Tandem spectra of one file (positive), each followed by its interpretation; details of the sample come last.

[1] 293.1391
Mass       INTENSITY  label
93.070     0.278      C7H9+
105.071    0.280      C8H9+
107.086    0.292      C8H11+
119.086    0.296      C9H11+
131.086    0.291      C10H11+
133.101    0.296      C10H13+
145.065    0.276      C10H9O+
145.102    0.648      C11H13+
149.096    0.371      C10H13O+
159.081    0.353      C11H11O+
159.117    0.413      C12H15+
161.096    0.412      C11H13O+
173.096    0.853      C12H13O+
173.133    0.344      C13H17+
187.112    0.528      C13H15O+
191.107    0.421      C12H15O2+
201.054    0.351
201.091    0.739      C13H13O2+ (loss of C3H8O3)
201.128    0.380      C14H17O+ (loss of C2H4O4)
205.086    0.278      C12H13O3+ (loss of C4H8O2)
205.122    0.414      C13H17O2+ (loss of C3H4O3)
215.107    0.821      C14H15O2+ (loss of C2H6O3)
215.143    0.414
219.102    0.448      C13H15O3+ (loss of C3H6O2)
233.081    0.438      C13H13O4+ (loss of C3H8O)
233.117    0.992      C14H17O3+ (loss of C2H4O2)
233.154    0.432
243.138    0.271
247.170    0.333
261.078    0.348
261.112    0.756      C15H17O4+ (loss of CH4O)
261.149    0.467
275.092    0.271
275.128    0.438      C16H19O4+ (loss of H2O)
275.165    0.474
293.138    1.000      C16H21O5+ (precursor)
ID: The ion is C16H21O5+. (p = 1.00). Retention 4.6 min.

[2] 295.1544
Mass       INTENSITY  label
93.071     0.322      C7H9+
95.086     0.237      C7H11+
105.070    0.235      C8H9+
107.086    0.263      C8H11+
119.086    0.276      C9H11+
121.102    0.282      C9H13+
123.081    0.215      C8H11O+
131.086    0.228      C10H11+
133.102    0.411      C10H13+
145.101    0.475      C11H13+
147.080    0.281      C10H11O+
147.117    0.290      C11H15+
157.101    0.428      C12H13+
159.117    0.242      C12H15+
161.096    0.379      C11H13O+
171.117    0.342      C13H15+
175.076    0.314      C11H11O2+
175.112    0.668      C12H15O+
185.097    0.350      C13H13O+
189.091    0.671      C12H13O2+
189.128    0.334      C13H17O+
199.112    0.232      C14H15O+ (loss of C2H8O4)
203.070    0.254
203.107    1.000      C13H15O2+ (loss of C3H8O3)
217.123    0.808      C14H17O2+ (loss of C2H6O3)
219.139    0.244      C14H19O2+ (loss of C2H4O3)
221.082    0.224      C12H13O4+ (loss of C4H10O)
221.117    0.314
231.102    0.368      C14H15O3+ (loss of C2H8O2)
235.097    0.404      C13H15O4+ (loss of C3H8O)
235.133    0.629      C14H19O3+ (loss of C2H4O2)
245.118    0.439      C15H17O3+ (loss of CH6O2)
249.149    0.296      C15H21O3+ (loss of CH2O2)
263.128    0.940      C15H19O4+ (loss of CH4O)
277.144    0.284      C16H21O4+ (loss of H2O)
295.155    0.361      C16H23O5+ (precursor)
ID: C16H23O5+; most likely C16H22O5 as [M+H]+. No structure assigned. (p = 0.86). Retention 4.7 min.

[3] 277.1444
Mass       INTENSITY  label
105.070    0.181      C8H9+
107.086    0.152      C8H11+
119.086    0.178      C9H11+
125.060    0.184      C7H9O2+
131.086    0.191      C10H11+
133.102    0.217      C10H13+
143.086    0.259      C11H11+
145.102    0.233      C11H13+
147.080    0.229      C10H11O+
157.102    0.279      C12H13+
159.117    0.161      C12H15+
161.060    0.139      C10H9O2+
161.096    0.248      C11H13O+
171.081    0.156      C12H11O+
171.117    0.285      C13H15+
173.096    0.268      C12H13O+
175.076    0.260      C11H11O2+
175.112    0.275      C12H15O+
185.097    0.195      C13H13O+ (loss of C3H8O3)
189.091    0.281      C12H13O2+ (loss of C4H8O2)
189.128    0.329      C13H17O+ (loss of C3H4O3)
199.112    0.384      C14H15O+ (loss of C2H6O3)
203.070    0.292      C12H11O3+ (loss of C4H10O)
203.107    0.433      C13H15O2+ (loss of C3H6O2)
203.144    0.180      C14H19O+ (loss of C2H2O3)
217.087    0.472      C13H13O3+ (loss of C3H8O)
217.122    0.796      C14H17O2+ (loss of C2H4O2)
217.157    0.180
231.139    0.278      C15H19O2+ (loss of CH2O2)
231.175    0.144
245.081    0.306
245.117    0.542      C15H17O3+ (loss of CH4O)
259.133    0.383      C16H19O3+ (loss of H2O)
259.170    0.274
263.093    0.161
277.143    1.000      C16H21O4+ (precursor)
ID: The ion is C16H21O4+. (p = 1.00). Retention 4.7 min.

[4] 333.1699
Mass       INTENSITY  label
81.070     0.151      C6H9+
95.086     0.167      C7H11+
107.086    0.173      C8H11+
119.086    0.175      C9H11+
145.101    0.164      C11H13+
149.097    0.143      C10H13O+
157.101    0.204      C12H13+
161.096    0.165      C11H13O+
171.081    0.146      C12H11O+
171.117    0.168      C13H15+
173.096    0.177      C12H13O+
175.112    0.189      C12H15O+
187.112    0.160      C13H15O+
199.112    0.242      C14H15O+
203.107    0.192      C13H15O2+
213.092    0.255      C14H13O2+
213.128    0.281      C15H17O+
227.107    0.209      C15H15O2+
227.143    0.240
241.087    0.191
241.123    0.270      C16H17O2+ (loss of C3H8O3)
255.138    0.330      C17H19O2+ (loss of C2H6O3)
259.133    0.214      C16H19O3+ (loss of C3H6O2)
269.155    0.148      C18H21O2+ (loss of CH2O2 + H2O)
273.113    0.196      C16H17O4+ (loss of C3H8O)
273.149    0.377      C17H21O3+ (loss of C2H4O2)
283.134    0.170      C18H19O3+ (loss of CH6O2)
287.165    0.296      C18H23O3+ (loss of CH2O2)
287.201    0.156
297.186    0.158
301.072    0.162
301.108    0.188
301.144    0.259      C18H21O4+ (loss of CH4O)
315.159    0.290      C19H23O4+ (loss of H2O)
315.196    0.326
333.169    1.000      C19H25O5+ (precursor)
ID: The ion is C19H25O5+. (p = 1.00). Retention 4.7 min.

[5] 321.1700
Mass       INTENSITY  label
81.071     0.226      C6H9+
95.086     0.315      C7H11+
107.086    0.270      C8H11+
119.086    0.321      C9H11+
121.101    0.254      C9H13+
133.101    0.323      C10H13+
135.081    0.220      C9H11O+
145.101    0.318      C11H13+
157.101    0.229      C12H13+
159.081    0.274      C11H11O+
159.117    0.355      C12H15+
173.097    0.467      C12H13O+
173.132    0.226      C13H17+
183.117    0.267      C14H15+
187.112    0.309      C13H15O+
201.091    0.448      C13H13O2+
201.127    0.425
215.108    0.327      C14H15O2+
215.143    0.396      C15H19O+
219.101    0.218
229.084    0.287
229.122    0.480
243.101    0.341
243.138    0.557      C16H19O2+ (loss of C2H6O3)
247.131    0.252
261.074    0.217
261.112    0.399
261.149    0.739      C16H21O3+ (loss of C2H4O2)
271.134    0.244      C17H19O3+ (loss of CH6O2)
275.165    0.414      C17H23O3+ (loss of CH2O2)
289.108    0.385
289.144    0.777      C17H21O4+ (loss of CH4O)
303.124    0.260
303.160    0.429      C18H23O4+ (loss of H2O)
303.196    0.324
321.170    1.000      C18H25O5+ (precursor)
ID: C18H25O5+; most likely C18H24O5 as [M+H]+. No structure assigned. (p = 0.84). Retention 4.7 min.

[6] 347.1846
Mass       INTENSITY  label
93.071     0.163      C7H9+
95.086     0.204      C7H11+
107.086    0.185      C8H11+
119.086    0.213      C9H11+
121.102    0.155      C9H13+
123.081    0.159      C8H11O+
133.101    0.167      C10H13+
157.101    0.167      C12H13+
171.117    0.181      C13H15+
199.112    0.159      C14H15O+
213.092    0.187      C14H13O2+
213.127    0.169      C15H17O+
227.107    0.315      C15H15O2+
227.144    0.217      C16H19O+
231.138    0.158      C15H19O2+
241.123    0.201      C16H17O2+
241.158    0.197
255.102    0.249
255.138    0.232
259.134    0.155      C16H19O3+ (loss of C4H8O2)
269.117    0.269      C17H17O3+ (loss of C3H10O2)
269.154    0.241      C18H21O2+ (loss of C2H6O3)
273.113    0.164      C16H17O4+ (loss of C4H10O)
273.149    0.157      C17H21O3+ (loss of C3H6O2)
283.170    0.193      C19H23O2+ (loss of CH2O2 + H2O)
287.129    0.312      C17H19O4+ (loss of C3H8O)
287.165    0.368      C18H23O3+ (loss of C2H4O2)
297.149    0.176      C19H21O3+ (loss of CH6O2)
301.181    0.227      C19H25O3+ (loss of CH2O2)
311.164    0.173      C20H23O3+ (loss of 2 H2O)
315.086    0.159
315.123    0.274
315.160    0.214      C19H23O4+ (loss of CH4O)
329.139    0.183
329.175    0.406      C20H25O4+ (loss of H2O)
347.185    1.000      C20H27O5+ (precursor)
ID: The ion is C20H27O5+. (p = 0.99). Retention 4.7 min.

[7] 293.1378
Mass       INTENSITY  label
107.086    0.244      C8H11+
109.065    0.214      C7H9O+
119.086    0.246      C9H11+
133.101    0.211      C10H13+
137.060    0.383      C8H9O2+
141.055    0.237      C7H9O3+
145.101    0.283      C11H13+
149.096    0.215      C10H13O+
159.081    0.251      C11H11O+
159.117    0.271      C12H15+
173.060    0.225      C11H9O2+
173.096    0.585      C12H13O+
173.133    0.222      C13H17+
175.112    0.238      C12H15O+
187.112    0.403      C13H15O+
191.107    0.364      C12H15O2+
201.091    0.374      C13H13O2+ (loss of C3H8O3)
201.128    0.298      C14H17O+ (loss of C2H4O4)
205.123    0.344      C13H17O2+ (loss of C3H4O3)
215.107    0.825      C14H15O2+ (loss of C2H6O3)
215.143    0.298
219.102    0.377      C13H15O3+ (loss of C3H6O2)
219.137    0.237
233.082    0.322      C13H13O4+ (loss of C3H8O)
233.117    1.000      C14H17O3+ (loss of C2H4O2)
233.153    0.262
243.102    0.639      C15H15O3+ (loss of CH6O2)
247.097    0.783      C14H15O4+ (loss of C2H6O)
247.133    0.209      C15H19O3+ (loss of CH2O2)
247.169    0.292
261.113    0.906      C15H17O4+ (loss of CH4O)
261.149    0.268
275.092    0.253
275.129    0.335      C16H19O4+ (loss of H2O)
275.165    0.373
293.139    0.681      C16H21O5+ (precursor)
ID: The ion is C16H21O5+. (p = 1.00). Retention 4.7 min.

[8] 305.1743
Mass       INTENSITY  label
81.071     0.139      C6H9+
107.086    0.126      C8H11+
109.101    0.120      C8H13+
119.086    0.133      C9H11+
133.102    0.131      C10H13+
143.086    0.125      C11H11+
145.101    0.131      C11H13+
157.102    0.189      C12H13+
161.096    0.119      C11H13O+
171.117    0.157      C13H15+
175.076    0.138      C11H11O2+
185.096    0.264      C13H13O+
185.133    0.140      C14H17+
199.112    0.230      C14H15O+
203.107    0.225      C13H15O2+
213.090    0.198
213.127    0.150
217.123    0.155      C14H17O2+ (loss of C4H8O2)
217.159    0.123      C15H21O+ (loss of C3H4O3)
227.107    0.327      C15H15O2+ (loss of C3H10O2)
227.143    0.161
231.102    0.297      C14H15O3+ (loss of C4H10O)
231.138    0.147      C15H19O2+ (loss of C3H6O2)
245.081    0.158
245.118    0.430      C15H17O3+ (loss of C3H8O)
245.154    0.214      C16H21O2+ (loss of C2H4O2)
255.103    0.153
259.134    0.147      C16H19O3+ (loss of C2H6O)
259.169    0.197
273.077    0.138
273.114    0.338
273.150    0.181      C17H21O3+ (loss of CH4O)
287.102    0.174
287.166    0.224      C18H23O3+ (loss of H2O)
287.202    0.119
305.175    1.000      C18H25O4+ (precursor)
ID: The ion is C18H25O4+. (p = 1.00). Retention 4.7 min.

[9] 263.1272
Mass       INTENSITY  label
105.071    0.083      C8H9+
107.086    0.062      C8H11+
119.086    0.076      C9H11+
131.086    0.047      C10H11+
133.101    0.062      C10H13+
135.081    0.048      C9H11O+
143.086    0.076      C11H11+
145.102    0.072      C11H13+
147.081    0.056      C10H11O+
147.117    0.062      C11H15+
157.101    0.097      C12H13+
159.117    0.059      C12H15+
161.061    0.038
161.096    0.125      C11H13O+
161.134    0.038
171.081    0.056      C12H11O+ (loss of C3H8O3)
171.118    0.059      C13H15+ (loss of C2H4O4)
175.076    0.071      C11H11O2+ (loss of C4H8O2)
175.112    0.076      C12H15O+ (loss of C3H4O3)
175.149    0.043      C13H19+ (loss of C2O4)
185.097    0.088      C13H13O+ (loss of C2H6O3)
185.132    0.063      C14H17+ (loss of CH2O4)
189.056    0.040      C11H9O3+ (loss of C4H10O)
189.091    1.000      C12H13O2+ (loss of C3H6O2)
189.127    0.088
203.071    0.113      C12H11O3+ (loss of C3H8O)
203.107    0.185      C13H15O2+ (loss of C2H4O2)
203.143    0.132
217.123    0.065      C14H17O2+ (loss of CH2O2)
217.158    0.068
231.067    0.044
231.102    0.088      C14H15O3+ (loss of CH4O)
231.138    0.095
245.117    0.101      C15H17O3+ (loss of H2O)
245.154    0.115
263.129    0.220      C15H19O4+ (precursor)
ID: The ion is C15H19O4+. (p = 1.00). Retention 4.8 min.

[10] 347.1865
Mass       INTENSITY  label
105.070    0.162      C8H9+
107.086    0.168      C8H11+
109.065    0.163      C7H9O+
109.102    0.148      C8H13+
119.086    0.197      C9H11+
121.102    0.154      C9H13+
133.101    0.185      C10H13+
157.101    0.195      C12H13+
161.096    0.167      C11H13O+
171.118    0.163      C13H15+
173.097    0.193      C12H13O+
175.112    0.157      C12H15O+
187.097    0.344      C9H15O4+
199.112    0.221      C14H15O+
213.091    0.176      C14H13O2+
213.127    0.220
217.124    0.155      C14H17O2+
227.106    0.254      C15H15O2+
227.144    0.168      C16H19O+
241.123    0.227      C16H17O2+
241.159    0.164      C17H21O+
255.101    0.228
255.138    0.193      C17H19O2+ (loss of C3H8O3)
269.118    0.202      C17H17O3+ (loss of C3H10O2)
269.154    0.338      C18H21O2+ (loss of C2H6O3)
273.149    0.253      C17H21O3+ (loss of C3H6O2)
283.169    0.167      C19H23O2+ (loss of CH2O2 + H2O)
287.129    0.280      C17H19O4+ (loss of C3H8O)
287.164    0.339      C18H23O3+ (loss of C2H4O2)
297.150    0.216      C19H21O3+ (loss of CH6O2)
301.180    0.172      C19H25O3+ (loss of CH2O2)
315.123    0.231
315.159    0.370      C19H23O4+ (loss of CH4O)
329.175    0.441      C20H25O4+ (loss of H2O)
329.212    0.190
347.185    1.000      C20H27O5+ (precursor)
ID: The ion is C20H27O5+. (p = 1.00). Retention 4.8 min.

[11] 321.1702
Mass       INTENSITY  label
81.071     0.166      C6H9+
95.086     0.214      C7H11+
107.086    0.177      C8H11+
119.086    0.183      C9H11+
131.086    0.150      C10H11+
133.101    0.195      C10H13+
135.081    0.181      C9H11O+
145.102    0.223      C11H13+
147.081    0.153      C10H11O+
159.081    0.224      C11H11O+
159.117    0.212      C12H15+
161.096    0.159      C11H13O+
173.096    0.260      C12H13O+
173.133    0.203      C13H17+
183.117    0.159      C14H15+
187.076    0.157      C12H11O2+
187.112    0.328      C13H15O+
201.092    0.242      C13H13O2+
201.128    0.311      C14H17O+
215.108    0.252      C14H15O2+
215.143    0.259      C15H19O+
229.087    0.277
229.122    0.364      C15H17O2+ (loss of C3H8O3)
233.118    0.155      C14H17O3+ (loss of C4H8O2)
243.102    0.207      C15H15O3+ (loss of C3H10O2)
243.138    0.345      C16H19O2+ (loss of C2H6O3)
243.175    0.172      C17H23O+ (loss of CH2O4)
247.134    0.185      C15H19O3+ (loss of C3H6O2)
261.113    1.000      C15H17O4+ (loss of C3H8O)
261.149    0.368      C16H21O3+ (loss of C2H4O2)
271.134    0.186      C17H19O3+ (loss of CH6O2)
289.107    0.211
289.144    0.428      C17H21O4+ (loss of CH4O)
303.159    0.305      C18H23O4+ (loss of H2O)
303.196    0.253
321.169    0.603      C18H25O5+ (precursor)
ID: The ion is C18H25O5+. (p = 0.99). Retention 4.8 min.

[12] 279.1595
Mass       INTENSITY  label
81.071     0.220      C6H9+
93.071     0.213      C7H9+
95.086     0.209      C7H11+
107.086    0.268      C8H11+
119.086    0.297      C9H11+
121.101    0.257      C9H13+
123.081    0.221      C8H11O+
131.086    0.288      C10H11+
133.101    0.196      C10H13+
145.101    0.333      C11H13+
159.081    0.337      C11H11O+
159.117    0.488      C12H15+
161.096    0.198      C11H13O+
163.076    0.220      C10H11O2+
173.097    0.392      C12H13O+
173.132    0.461      C13H17+
175.112    0.208      C12H15O+
177.091    0.335      C11H13O2+
177.127    0.231      C12H17O+
187.076    0.264
187.112    0.502      C13H15O+ (loss of C3H8O3)
191.071    0.231      C11H11O3+ (loss of C5H12O)
191.107    0.337      C12H15O2+ (loss of C4H8O2)
201.091    0.365      C13H13O2+ (loss of C3H10O2)
201.127    0.744      C14H17O+ (loss of C2H6O3)
205.086    0.209      C12H13O3+ (loss of C4H10O)
205.122    0.492      C13H17O2+ (loss of C3H6O2)
219.102    0.496      C13H15O3+ (loss of C3H8O)
219.138    0.978      C14H19O2+ (loss of C2H4O2)
219.173    0.260
229.123    0.404      C15H17O2+ (loss of CH6O2)
233.153    0.412      C15H21O2+ (loss of CH2O2)
247.097    0.311
247.133    0.794      C15H19O3+ (loss of CH4O)
261.149    0.515      C16H21O3+ (loss of H2O)
279.159    1.000      C16H23O4+ (precursor)
ID: The ion is C16H23O4+. (p = 1.00). Retention 4.8 min.

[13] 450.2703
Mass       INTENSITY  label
83.050     0.103      C5H7O+
97.065     0.042      C6H9O+
101.060    0.208      C5H9O2+
111.044    0.827      C6H7O2+
115.076    0.197      C6H11O2+
129.055    0.406      C6H9O3+
143.070    0.812      C7H11O3+
147.065    0.097      C6H11O4+
161.081    0.456      C7H13O4+
183.102    0.177      C10H15O3+
201.112    0.379      C10H17O4+
215.128    1.000      C11H19O4+
233.139    0.041      C11H21O5+
325.165    0.033
329.159    0.034
361.186    0.102      C17H29O8+ (loss of C4H11NO)
ID: C21H40NO9+; most likely C21H36O9 as [M+NH4]+. No structure assigned. (p = 0.98). Retention 4.9 min.

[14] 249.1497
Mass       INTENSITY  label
93.070     0.079      C7H9+
105.070    0.191      C8H9+
107.086    0.094      C8H11+
119.086    0.196      C9H11+
121.102    0.062      C9H13+
131.086    0.295      C10H11+
133.101    0.153      C10H13+
143.086    0.218      C11H11+
145.101    0.551      C11H13+
147.081    0.188      C10H11O+
147.117    0.273      C11H15+
157.101    0.166      C12H13+ (loss of C3H8O3)
159.117    0.098      C12H15+ (loss of C3H6O3)
161.096    0.205      C11H13O+ (loss of C4H8O2)
161.133    0.133      C12H17+ (loss of C3H4O3)
171.081    0.155      C12H11O+ (loss of C3H10O2)
171.117    0.502      C13H15+ (loss of C2H6O3)
173.096    0.306      C12H13O+ (loss of C3H8O2)
175.075    0.110      C11H11O2+ (loss of C4H10O)
175.112    0.143      C12H15O+ (loss of C3H6O2)
175.148    0.099      C13H19+ (loss of C2H2O3)
185.133    0.395      C14H17+ (loss of CH2O2 + H2O)
187.148    0.077      C14H19+ (loss of CH2O3)
189.091    1.000      C12H13O2+ (loss of C3H8O)
189.128    0.859      C13H17O+ (loss of C2H4O2)
195.118    0.085      C15H15+ (loss of 3 H2O)
203.108    0.072      C13H15O2+ (loss of C2H6O)
203.143    0.542      C14H19O+ (loss of CH2O2)
207.138    0.075      C13H19O2+ (loss of C2H2O)
213.128    0.298      C15H17O+ (loss of 2 H2O)
217.086    0.418
217.122    0.157
221.117    0.156      C13H17O3+ (loss of C2H4)
231.102    0.057
231.138    0.700      C15H19O2+ (loss of H2O)
249.149    0.837      C15H21O3+ (precursor)
ID: The ion is C15H21O3+. (p = 1.00). Retention 4.9 min.

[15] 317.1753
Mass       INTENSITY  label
81.071     0.148      C6H9+
88.076     0.145
95.086     0.193      C7H11+
105.071    0.145      C8H9+
106.087    0.170
107.086    0.178      C8H11+
109.065    0.140      C7H9O+
135.081    0.139      C9H11O+
145.102    0.145      C11H13+
157.102    0.160      C12H13+
159.117    0.170      C12H15+
161.097    0.172      C11H13O+
171.118    0.170      C13H15+
173.096    0.210      C12H13O+
183.118    0.166      C14H15+
187.112    0.142      C13H15O+
197.097    0.170      C14H13O+
211.113    0.185      C15H15O+
215.108    0.193      C14H15O2+
225.128    0.187      C16H17O+ (loss of C3H8O3)
229.123    0.153      C15H17O2+ (loss of C4H8O2)
239.142    0.219
243.103    0.164      C15H15O3+ (loss of C4H10O)
243.139    0.191      C16H19O2+ (loss of C3H6O2)
257.082    0.170
257.117    0.376      C16H17O3+ (loss of C3H8O)
257.153    0.353
267.139    0.144      C18H19O2+ (loss of CH6O2)
271.134    0.162      C17H19O3+ (loss of C2H6O)
271.170    0.191      C18H23O2+ (loss of CH2O2)
285.113    0.209
285.149    0.403      C18H21O3+ (loss of CH4O)
299.129    0.176
299.166    0.308      C19H23O3+ (loss of H2O)
299.202    0.207
317.176    1.000      C19H25O4+ (precursor)
ID: The ion is C19H25O4+. (p = 1.00). Retention 4.9 min.

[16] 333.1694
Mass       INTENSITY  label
81.071     0.205      C6H9+
95.086     0.193      C7H11+
107.086    0.173      C8H11+
109.102    0.151      C8H13+
119.086    0.166      C9H11+
133.102    0.157      C10H13+
135.080    0.210      C9H11O+
143.086    0.166      C11H11+
145.101    0.214      C11H13+
157.101    0.233      C12H13+
159.117    0.165      C12H15+
171.117    0.171      C13H15+
185.096    0.196      C13H13O+
187.112    0.182      C13H15O+
199.113    0.189      C14H15O+
213.091    0.179      C14H13O2+
213.128    0.343      C15H17O+
217.087    0.160      C13H13O3+
227.107    0.227      C15H15O2+
227.143    0.253      C16H19O+
229.123    0.153      C15H17O2+
241.122    0.223      C16H17O2+ (loss of C3H8O3)
255.139    0.296      C17H19O2+ (loss of C2H6O3)
259.133    0.195      C16H19O3+ (loss of C3H6O2)
273.113    0.237      C16H17O4+ (loss of C3H8O)
273.149    0.333      C17H21O3+ (loss of C2H4O2)
273.182    0.224
283.134    0.165      C18H19O3+ (loss of CH6O2)
287.165    0.244      C18H23O3+ (loss of CH2O2)
297.185    0.200
301.108    0.178
301.144    0.579      C18H21O4+ (loss of CH4O)
301.180    0.163
315.160    0.243      C19H23O4+ (loss of H2O)
315.196    0.321
333.169    1.000      C19H25O5+ (precursor)
ID: The ion is C19H25O5+. (p = 1.00). Retention 4.9 min.

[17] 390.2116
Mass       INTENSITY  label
83.050     0.055      C5H7O+
101.060    0.066      C5H9O2+
111.045    0.213      C6H7O2+
119.086    0.023
127.076    0.026
129.055    0.096      C6H9O3+
155.071    0.393      C8H11O3+
173.081    1.000      C8H13O4+
183.102    0.044      C10H15O3+
227.128    0.064      C12H19O4+
245.138    0.060      C12H21O5+
373.186    0.847      C18H29O8+ (loss of NH3)
ID: C18H32NO8+; most likely C18H28O8 as [M+NH4]+. No structure assigned. Class: Carboxylic acids and derivatives. (p = 0.99). Retention 4.9 min.
Candidates for C18H28O8 [M+NH4]+, with the chance of each: O=C1CCCCC(=O)OCCOC(=O)CCCCC(=O)OCCCCO1 (in silico) 11%; other 89%

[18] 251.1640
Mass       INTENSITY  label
81.071     0.219      C6H9+
91.055     0.199      C7H7+
93.071     0.194      C7H9+
95.086     0.244      C7H11+
105.070    0.311      C8H9+
107.086    0.338      C8H11+
119.086    0.281      C9H11+
121.101    0.261      C9H13+
123.081    0.169      C8H11O+
131.086    0.320      C10H11+
133.101    0.370      C10H13+
135.081    0.205      C9H11O+
145.101    0.458      C11H13+
147.117    0.340      C11H15+
149.096    0.266      C10H13O+
151.076    0.255      C9H11O2+
159.117    0.300      C12H15+ (loss of C3H8O3)
163.075    0.196
163.112    0.244      C11H15O+ (loss of C4H8O2)
173.096    0.250      C12H13O+ (loss of C3H10O2)
173.133    0.475      C13H17+ (loss of C2H6O3)
175.112    0.169      C12H15O+ (loss of C3H8O2)
177.091    0.342      C11H13O2+ (loss of C4H10O)
177.128    0.333      C12H17O+ (loss of C3H6O2)
183.117    0.160      C14H15+ (loss of CH8O3)
187.148    0.345      C14H19+ (loss of CH2O2 + H2O)
191.071    0.159
191.107    0.403      C12H15O2+ (loss of C3H8O)
191.144    0.423      C13H19O+ (loss of C2H4O2)
201.128    0.765      C14H17O+ (loss of CH6O2)
205.159    0.343      C14H21O+ (loss of CH2O2)
215.144    0.195      C15H19O+ (loss of 2 H2O)
219.103    0.194
219.138    0.570      C14H19O2+ (loss of CH4O)
233.154    0.893      C15H21O2+ (loss of H2O)
251.165    1.000      C15H23O3+ (precursor)
ID: Level 3: related to the [M+H-H2O]+ ion of artemisinin, CC1CCC2C(C)C(=O)OC3OC4(C)CCC1C32OO4, with +H2 -O (-13.9793 Da). (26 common, 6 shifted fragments) Ion formula C15H23O3+. The formula is firmer than the structure. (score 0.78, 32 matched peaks). Retention 5.0 min.

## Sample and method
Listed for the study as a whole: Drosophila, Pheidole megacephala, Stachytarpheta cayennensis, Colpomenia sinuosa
Mass spectrometer: Q Exactive
Latitude and longitude as deposited: 21.62 N, 158.02 W
Material: seawater dissolved organic matter
Extract: methanol (100%)
Method: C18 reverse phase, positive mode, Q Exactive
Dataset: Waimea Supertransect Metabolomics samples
